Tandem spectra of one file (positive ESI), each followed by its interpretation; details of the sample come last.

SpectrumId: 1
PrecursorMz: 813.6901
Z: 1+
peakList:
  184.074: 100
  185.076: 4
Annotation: C47H94N2O6P+; most likely C47H93N2O6P as [M+H]+. No structure assigned. Likely class: Sphingolipids. Observed at 10.3 min.
Annotated peaks: 184.074 C5H15NO4P+

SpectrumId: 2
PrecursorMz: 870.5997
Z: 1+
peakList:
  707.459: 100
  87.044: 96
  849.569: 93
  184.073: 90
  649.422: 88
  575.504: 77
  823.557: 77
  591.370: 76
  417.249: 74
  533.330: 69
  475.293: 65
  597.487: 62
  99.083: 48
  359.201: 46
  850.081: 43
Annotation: Level 4: C51H85NO8P+. Observed at 11.0 min.
Annotated peaks: 87.044 C4H7O2+; 184.073 C5H15NO4P+; 359.201 C25H27O2+; 575.504 C37H67O4+; 649.422 C37H62O7P+

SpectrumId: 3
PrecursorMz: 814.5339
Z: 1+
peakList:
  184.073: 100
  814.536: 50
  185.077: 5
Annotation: Level 4: C47H77NO8P+. Observed at 10.6 min.
Annotated peaks: 184.073 C5H15NO4P+; 814.536 precursor

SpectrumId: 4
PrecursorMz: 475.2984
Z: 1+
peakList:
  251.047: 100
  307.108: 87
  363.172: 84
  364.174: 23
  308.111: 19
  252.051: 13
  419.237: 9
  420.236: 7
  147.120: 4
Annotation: C28H44O4P+; most likely C28H43O4P as [M+H]+. No structure assigned. Likely class: Organic phosphoric acids and derivatives. Observed at 8.4 min.
Annotated peaks: 251.047 C12H12O4P+; 307.108 C16H20O4P+ loss of C12H24; 363.172 C20H28O4P+ loss of C8H16
Ranked candidates for C28H43O4P [M+H]+: bis(2,4-ditert-butylphenyl) hydrogen phosphate, CC(C)(C)c1ccc(OP(=O)(O)Oc2ccc(C(C)(C)C)cc2C(C)(C)C)c(C(C)(C)C)c1 (0.30); bis(2,6-ditert-butylphenyl) hydrogen phosphate, CC(C)(C)c1cccc(C(C)(C)C)c1OP(=O)(O)Oc1c(C(C)(C)C)cccc1C(C)(C)C (0.07); CC(C)(C)CC(C)(C)c1ccc(OP(=O)(O)Oc2ccc(C(C)(C)CC(C)(C)C)cc2)cc1 (0.04); bis(3,5-ditert-butylphenyl) hydrogen phosphate, CC(C)(C)c1cc(OP(=O)(O)Oc2cc(C(C)(C)C)cc(C(C)(C)C)c2)cc(C(C)(C)C)c1 (0.03); none of these (0.56)

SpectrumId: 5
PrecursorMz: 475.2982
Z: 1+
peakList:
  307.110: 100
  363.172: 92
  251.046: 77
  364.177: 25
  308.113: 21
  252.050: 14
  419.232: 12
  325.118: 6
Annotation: C28H44O4P+; most likely C28H43O4P as [M+H]+. No structure assigned. Likely class: Organic phosphoric acids and derivatives. Observed at 8.3 min.
Annotated peaks: 251.046 C12H12O4P+; 307.110 C16H20O4P+ loss of C12H24; 363.172 C20H28O4P+ loss of C8H16
Ranked candidates for C28H43O4P [M+H]+: bis(2,4-ditert-butylphenyl) hydrogen phosphate, CC(C)(C)c1ccc(OP(=O)(O)Oc2ccc(C(C)(C)C)cc2C(C)(C)C)c(C(C)(C)C)c1 (0.30); bis(2,6-ditert-butylphenyl) hydrogen phosphate, CC(C)(C)c1cccc(C(C)(C)C)c1OP(=O)(O)Oc1c(C(C)(C)C)cccc1C(C)(C)C (0.07); CC(C)(C)CC(C)(C)c1ccc(OP(=O)(O)Oc2ccc(C(C)(C)CC(C)(C)C)cc2)cc1 (0.04); bis(3,5-ditert-butylphenyl) hydrogen phosphate, CC(C)(C)c1cc(OP(=O)(O)Oc2cc(C(C)(C)C)cc(C(C)(C)C)c2)cc(C(C)(C)C)c1 (0.03); none of these (0.56)

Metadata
Instrument: maXis
Sample metadata: method: C18 RP-UHPLC, positive, maXis Impact; run type: blank
Project: GFOP - Food - Plate7 cheese
Tags: Global FoodOmics Food cheese untargeted
